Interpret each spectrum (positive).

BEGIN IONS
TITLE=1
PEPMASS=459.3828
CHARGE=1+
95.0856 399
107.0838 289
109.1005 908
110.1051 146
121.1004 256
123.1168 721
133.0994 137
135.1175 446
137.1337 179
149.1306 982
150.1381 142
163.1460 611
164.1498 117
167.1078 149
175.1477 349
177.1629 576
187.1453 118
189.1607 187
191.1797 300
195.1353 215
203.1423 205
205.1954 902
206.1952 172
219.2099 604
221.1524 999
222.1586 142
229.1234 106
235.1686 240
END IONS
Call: Ion C30H51O3+, likely [M+H]+ of C30H50O3; structure open. (p = 0.90). RT 8.3 min.
Peak assignments: 235.1686: C15H23O2+; 221.1524: C14H21O2+; 219.2099: C16H27+; 205.1954: C15H25+; 203.1423: C14H19O+; 191.1797: C14H23+; 177.1629: C13H21+; 175.1477: C13H19+; 135.1175: C10H15+; 123.1168: C9H15+; 121.1004: C9H13+; 109.1005: C8H13+; 95.0856: C7H11+

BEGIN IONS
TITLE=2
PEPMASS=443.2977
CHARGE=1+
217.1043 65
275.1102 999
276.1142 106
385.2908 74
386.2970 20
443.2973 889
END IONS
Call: Ion C22H44NaO7+, likely [M+Na]+ of C22H44O7; structure open. (p = 0.99). RT 6.4 min.
Peak assignments: 443.2973: C22H44NaO7+ precursor; 385.2908: C20H42NaO5+ loss of C2H2O2; 275.1102: C10H20NaO7+; 217.1043: C8H18NaO5+
Structure candidates for C22H44O7 [M+Na]+, most likely first: 3,6,9,12,15-Pentaoxaheptacosanoicacid, CCCCCCCCCCCCOCCOCCOCCOCCOCC(=O)O, p=0.30; CCCCCCCCCCCCOC(=O)COCCOCCOCCOCCO (in silico), p=0.06; other, p=0.64

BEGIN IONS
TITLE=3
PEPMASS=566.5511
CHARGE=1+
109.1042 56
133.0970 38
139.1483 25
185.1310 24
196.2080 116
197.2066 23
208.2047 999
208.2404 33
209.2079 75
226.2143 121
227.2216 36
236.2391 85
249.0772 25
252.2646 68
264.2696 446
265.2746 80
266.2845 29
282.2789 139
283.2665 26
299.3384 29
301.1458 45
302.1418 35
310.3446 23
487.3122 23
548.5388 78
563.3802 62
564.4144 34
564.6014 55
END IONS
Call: Level 3: Cer 36:1;O2 | C36H71NO3 | [M+H]+. RT 10.6 min.
Peak assignments: 548.5388: C36H70NO2+ loss of H2O; 282.2789: C18H36NO+; 264.2696: C18H34N+

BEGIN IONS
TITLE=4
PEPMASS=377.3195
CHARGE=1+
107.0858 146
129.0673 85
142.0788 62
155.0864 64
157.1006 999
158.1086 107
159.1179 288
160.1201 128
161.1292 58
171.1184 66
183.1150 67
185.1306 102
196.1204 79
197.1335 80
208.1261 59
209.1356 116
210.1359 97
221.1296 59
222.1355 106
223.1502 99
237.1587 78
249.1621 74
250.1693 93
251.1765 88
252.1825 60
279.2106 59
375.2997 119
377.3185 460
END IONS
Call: Ion formula C28H41+; adduct and structure open. This ion alone may not settle the call. (p = 0.98). RT 7.0 min.
Peak assignments: 377.3185: C28H41+ precursor; 279.2106: C21H27+ loss of C7H14; 158.1086: C12H14+•; 157.1006: C12H13+; 107.0858: C8H11+

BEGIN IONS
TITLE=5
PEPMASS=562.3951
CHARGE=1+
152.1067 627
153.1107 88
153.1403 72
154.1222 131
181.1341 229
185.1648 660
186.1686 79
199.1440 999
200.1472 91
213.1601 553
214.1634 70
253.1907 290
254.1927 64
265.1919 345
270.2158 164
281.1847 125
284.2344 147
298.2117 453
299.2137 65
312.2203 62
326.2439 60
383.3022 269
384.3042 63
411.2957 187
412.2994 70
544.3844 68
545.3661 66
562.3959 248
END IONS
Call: Ion C30H52N5O5+, likely [M+H]+ of C30H51N5O5; structure open. (p = 0.94). RT 4.3 min.
Peak assignments: 562.3959: C30H52N5O5+ precursor; 544.3844: C30H50N5O4+ loss of H2O; 411.2957: C21H39N4O4+; 383.3022: C20H39N4O3+; 326.2439: C17H32N3O3+; 298.2117: C15H28N3O3+; 281.1847: C15H25N2O3+; 265.1919: C15H25N2O2+; 253.1907: C14H25N2O2+; 213.1601: C11H21N2O2+; 199.1440: C10H19N2O2+; 185.1648: C10H21N2O+; 181.1341: C10H17N2O+; 154.1222: C9H16NO+; 152.1067: C9H14NO+

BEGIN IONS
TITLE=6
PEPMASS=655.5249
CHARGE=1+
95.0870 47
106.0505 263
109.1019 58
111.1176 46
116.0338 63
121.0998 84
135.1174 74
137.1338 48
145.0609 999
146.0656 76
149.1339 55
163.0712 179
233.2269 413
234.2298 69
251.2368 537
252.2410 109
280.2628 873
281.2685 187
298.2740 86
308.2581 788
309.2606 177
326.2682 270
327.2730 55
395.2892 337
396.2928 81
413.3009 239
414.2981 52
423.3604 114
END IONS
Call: Ion C37H71N2O7+, likely [M+H]+ of C37H70N2O7; structure open. (p = 1.00). RT 9.4 min.
Peak assignments: 413.3009: C22H41N2O5+; 395.2892: C22H39N2O4+; 326.2682: C19H36NO3+; 308.2581: C19H34NO2+; 298.2740: C18H36NO2+; 280.2628: C18H34NO+; 251.2368: C17H31O+; 233.2269: C17H29+; 163.0712: C5H11N2O4+; 145.0609: C5H9N2O3+; 135.1174: C10H15+; 116.0338: C4H6NO3+; 111.1176: C8H15+; 109.1019: C8H13+; 106.0505: C3H8NO3+
Structure candidates for C37H70N2O7 [M+H]+, most likely first: CC(C)CCCCCCCCCCCC(=O)OC(CCCCCCCCCCCC(C)C)CC(=O)NCC(=O)NC(CO)C(=O)O, p=0.49; NAGlySer 15:0/17:0, CCCCCCCCCCCCCCC(=O)OC(CCCCCCCC)CCCCCCCC(=O)NCC(=O)NC(CO)C(=O)O, p=0.05; other, p=0.46

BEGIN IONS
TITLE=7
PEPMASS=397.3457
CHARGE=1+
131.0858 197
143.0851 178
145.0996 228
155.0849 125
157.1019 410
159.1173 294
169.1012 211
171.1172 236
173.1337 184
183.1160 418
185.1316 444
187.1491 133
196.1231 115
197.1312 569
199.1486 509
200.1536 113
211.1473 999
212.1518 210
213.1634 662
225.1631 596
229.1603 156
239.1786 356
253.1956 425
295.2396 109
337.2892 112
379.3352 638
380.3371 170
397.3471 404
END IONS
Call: Ion formula C28H45O+; adduct and structure open. (p = 1.00). RT 8.3 min.
Peak assignments: 397.3471: C28H45O+ precursor; 379.3352: C28H43+ loss of H2O; 337.2892: C25H37+ loss of C3H8O; 253.1956: C19H25+; 239.1786: C18H23+; 225.1631: C17H21+; 213.1634: C16H21+; 211.1473: C16H19+; 199.1486: C15H19+; 185.1316: C14H17+; 183.1160: C14H15+; 171.1172: C13H15+; 169.1012: C13H13+; 159.1173: C12H15+; 157.1019: C12H13+; 155.0849: C12H11+; 143.0851: C11H11+; 131.0858: C10H11+

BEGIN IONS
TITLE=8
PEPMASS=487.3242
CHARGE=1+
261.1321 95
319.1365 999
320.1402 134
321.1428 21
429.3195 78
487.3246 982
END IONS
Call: Ion C24H48NaO8+, likely [M+Na]+ of C24H48O8; structure open. (p = 0.99). RT 6.5 min.
Peak assignments: 487.3246: C24H48NaO8+ precursor; 319.1365: C12H24NaO8+; 261.1321: C12H21O6+
Structure candidates for C24H48O8 [M+Na]+, most likely first: 3,6,9,12,15,18-Hexaoxatriacontanoic acid, CCCCCCCCCCCCOCCOCCOCCOCCOCCOCC(=O)O, p=0.12; CCCCCCCCCCCCOC(=O)COCCOCCOCCOCCOCCO (in silico), p=0.05; other, p=0.83

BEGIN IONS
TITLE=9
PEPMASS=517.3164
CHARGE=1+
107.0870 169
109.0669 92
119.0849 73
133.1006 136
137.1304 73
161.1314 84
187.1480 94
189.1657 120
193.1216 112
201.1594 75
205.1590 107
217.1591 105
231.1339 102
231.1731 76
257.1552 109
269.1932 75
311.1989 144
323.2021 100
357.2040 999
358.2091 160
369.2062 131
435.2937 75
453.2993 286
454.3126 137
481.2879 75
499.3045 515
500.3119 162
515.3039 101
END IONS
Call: Ion formula C30H45O7+; adduct and structure open. (p = 0.97). RT 5.5 min.
Peak assignments: 500.3119: C30H44O6+•; 499.3045: C30H43O6+ loss of H2O; 453.2993: C29H41O4+ loss of CH2O2 + H2O; 369.2062: C23H29O4+; 357.2040: C22H29O4+; 311.1989: C21H27O2+; 231.1731: C16H23O+; 217.1591: C15H21O+; 205.1590: C14H21O+; 193.1216: C12H17O2+; 187.1480: C14H19+; 161.1314: C12H17+; 133.1006: C10H13+; 119.0849: C9H11+

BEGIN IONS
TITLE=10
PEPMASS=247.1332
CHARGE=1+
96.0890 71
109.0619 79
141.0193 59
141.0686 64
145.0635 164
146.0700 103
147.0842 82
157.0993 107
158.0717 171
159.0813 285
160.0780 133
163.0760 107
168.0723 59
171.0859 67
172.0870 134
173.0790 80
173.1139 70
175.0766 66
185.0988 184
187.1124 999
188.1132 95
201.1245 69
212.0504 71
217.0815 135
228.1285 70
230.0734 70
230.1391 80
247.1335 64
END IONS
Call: Ion formula C15H19O3+; adduct and structure open. (p = 0.93). RT 3.0 min.
Peak assignments: 247.1335: C15H19O3+ precursor; 187.1124: C13H15O+ loss of C2H4O2; 163.0760: C10H11O2+ loss of C5H8O; 159.0813: C11H11O+ loss of C4H8O2; 158.0717: C11H10O+•

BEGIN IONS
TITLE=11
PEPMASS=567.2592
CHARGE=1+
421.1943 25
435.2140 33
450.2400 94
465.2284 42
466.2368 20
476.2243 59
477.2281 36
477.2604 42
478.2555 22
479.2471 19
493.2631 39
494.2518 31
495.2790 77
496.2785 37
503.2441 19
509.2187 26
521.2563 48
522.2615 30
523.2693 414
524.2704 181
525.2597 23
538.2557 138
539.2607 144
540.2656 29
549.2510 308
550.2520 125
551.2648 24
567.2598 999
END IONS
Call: Ion C33H35N4O5+, likely [M+H]+ of C33H34N4O5; structure open. (p = 0.96). RT 7.2 min.
Peak assignments: 567.2598: C33H35N4O5+ precursor; 549.2510: C33H33N4O4+ loss of H2O; 538.2557: C32H34N4O4+•; 523.2693: C32H35N4O3+ loss of CO2; 521.2563: C32H33N4O3+ loss of CH2O2; 509.2187: C30H29N4O4+ loss of C3H6O; 503.2441: C32H31N4O2+ loss of CH2O2 + H2O; 477.2281: C30H29N4O2+ loss of C3H6O3; 466.2368: C31H32NO3+; 465.2284: C29H29N4O2+

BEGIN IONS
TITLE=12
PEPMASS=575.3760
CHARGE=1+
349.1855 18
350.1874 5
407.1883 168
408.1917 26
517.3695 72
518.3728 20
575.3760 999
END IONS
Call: Ion C28H56NaO10+, likely [M+Na]+ of C28H56O10; structure open. (p = 0.99). RT 6.4 min.
Peak assignments: 575.3760: C28H56NaO10+ precursor; 517.3695: C26H54NaO8+ loss of C2H2O2; 407.1883: C16H32NaO10+; 349.1855: C16H29O8+
Structure candidates for C28H56O10 [M+Na]+, most likely first: CCCCCCCCCCCCOCCOCCOCCOCCOCCOCCOCCOCC(=O)O, p=0.45; CCCCCCCCCCCCOC(=O)COCCOCCOCCOCCOCCOCCOCCO (in silico), p=0.05; other, p=0.50

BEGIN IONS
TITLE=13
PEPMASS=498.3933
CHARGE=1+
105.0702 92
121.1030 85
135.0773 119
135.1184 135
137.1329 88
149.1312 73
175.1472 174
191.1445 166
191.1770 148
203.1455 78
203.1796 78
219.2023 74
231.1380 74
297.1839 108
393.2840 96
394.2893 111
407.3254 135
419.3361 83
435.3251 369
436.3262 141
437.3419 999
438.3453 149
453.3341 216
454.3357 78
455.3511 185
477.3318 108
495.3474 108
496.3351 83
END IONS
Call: Ion formula C32H52NO3+; adduct and structure open. Likely class: Prenol lipids. (p = 0.90). RT 7.7 min.
Peak assignments: 455.3511: C30H47O3+ loss of C2H5N; 453.3341: C30H45O3+ loss of C2H7N; 437.3419: C30H45O2+ loss of C2H7NO; 435.3251: C30H43O2+ loss of C2H9NO; 297.1839: C20H25O2+; 231.1380: C15H19O2+; 203.1796: C15H23+; 175.1472: C13H19+; 137.1329: C10H17+; 105.0702: C8H9+

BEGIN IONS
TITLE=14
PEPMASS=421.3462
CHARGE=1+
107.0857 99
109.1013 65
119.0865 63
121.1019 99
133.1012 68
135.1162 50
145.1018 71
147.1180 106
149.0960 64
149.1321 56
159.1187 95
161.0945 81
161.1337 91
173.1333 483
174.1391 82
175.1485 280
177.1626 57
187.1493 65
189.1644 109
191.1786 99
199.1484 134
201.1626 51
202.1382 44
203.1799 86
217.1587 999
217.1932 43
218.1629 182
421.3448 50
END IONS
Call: Ion formula C30H45O+; adduct and structure open. (p = 0.98). RT 8.7 min.
Peak assignments: 421.3448: C30H45O+ precursor; 217.1587: C15H21O+; 203.1799: C15H23+; 201.1626: C15H21+; 199.1484: C15H19+; 191.1786: C14H23+; 189.1644: C14H21+; 175.1485: C13H19+; 173.1333: C13H17+; 149.1321: C11H17+; 149.0960: C10H13O+; 145.1018: C11H13+; 135.1162: C10H15+; 133.1012: C10H13+; 121.1019: C9H13+; 109.1013: C8H13+; 107.0857: C8H11+

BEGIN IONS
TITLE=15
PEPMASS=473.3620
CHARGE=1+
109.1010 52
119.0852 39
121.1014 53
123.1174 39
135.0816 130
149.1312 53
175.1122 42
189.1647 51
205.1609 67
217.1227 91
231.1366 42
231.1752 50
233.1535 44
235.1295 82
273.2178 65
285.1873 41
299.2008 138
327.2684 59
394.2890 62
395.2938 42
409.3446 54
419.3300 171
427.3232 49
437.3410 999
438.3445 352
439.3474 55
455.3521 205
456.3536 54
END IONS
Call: Ion C30H49O4+, likely [M+H]+ of C30H48O4; structure open. (p = 0.97). RT 7.3 min.
Peak assignments: 455.3521: C30H47O3+ loss of H2O; 437.3410: C30H45O2+ loss of 2 H2O; 419.3300: C30H43O+ loss of 3 H2O; 409.3446: C29H45O+ loss of CH2O2 + H2O; 395.2938: C27H39O2+ loss of C3H10O2; 327.2684: C23H35O+; 299.2008: C20H27O2+; 233.1535: C15H21O2+; 231.1752: C16H23O+; 231.1366: C15H19O2+; 217.1227: C14H17O2+; 175.1122: C12H15O+; 121.1014: C9H13+; 109.1010: C8H13+

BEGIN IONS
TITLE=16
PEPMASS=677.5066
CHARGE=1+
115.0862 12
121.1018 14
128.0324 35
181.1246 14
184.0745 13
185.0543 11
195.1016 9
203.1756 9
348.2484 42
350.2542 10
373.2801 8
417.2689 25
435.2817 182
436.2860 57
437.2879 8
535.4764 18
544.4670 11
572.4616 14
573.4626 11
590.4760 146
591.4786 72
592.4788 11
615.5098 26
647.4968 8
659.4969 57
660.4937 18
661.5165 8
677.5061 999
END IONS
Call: Ion C37H70N2NaO7+, likely [M+Na]+ of C37H70N2O7; structure open. Likely class: Carboxylic acids and derivatives. (p = 0.96). RT 9.4 min.
Peak assignments: 677.5061: C37H70N2NaO7+ precursor; 659.4969: C37H68N2NaO6+ loss of H2O; 647.4968: C36H68N2NaO6+ loss of CH2O; 615.5098: C36H68N2NaO4+ loss of CH2O3; 572.4616: C34H63NNaO4+; 544.4670: C33H63NNaO3+; 435.2817: C22H40N2NaO5+; 203.1756: C10H23N2O2+; 195.1016: C11H15O3+; 128.0324: C3H7NNaO3+; 121.1018: C9H13+; 115.0862: C5H11N2O+
Structure candidates for C37H70N2O7 [M+Na]+, most likely first: CC(C)CCCCCCCCCCCC(=O)OC(CCCCCCCCCCCC(C)C)CC(=O)NCC(=O)NC(CO)C(=O)O, p=0.48; NAGlySer 15:0/17:0, CCCCCCCCCCCCCCC(=O)OC(CCCCCCCC)CCCCCCCC(=O)NCC(=O)NC(CO)C(=O)O, p=0.07; CCCC(C)CCCCCCCCCC(CC(=O)NCC(=O)NC(CO)C(=O)O)OC(=O)CCCCCCCCCCCC(C)C, p=0.05; other, p=0.40

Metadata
Organism: Atta texana
MS platform: maXis
Extract: dichloromethane-methanol (2:1)
Setting: trash location TM
Material: ant trash material
Method: C18 reversed phase LC, maXis Q-TOF, ESI positive
Study: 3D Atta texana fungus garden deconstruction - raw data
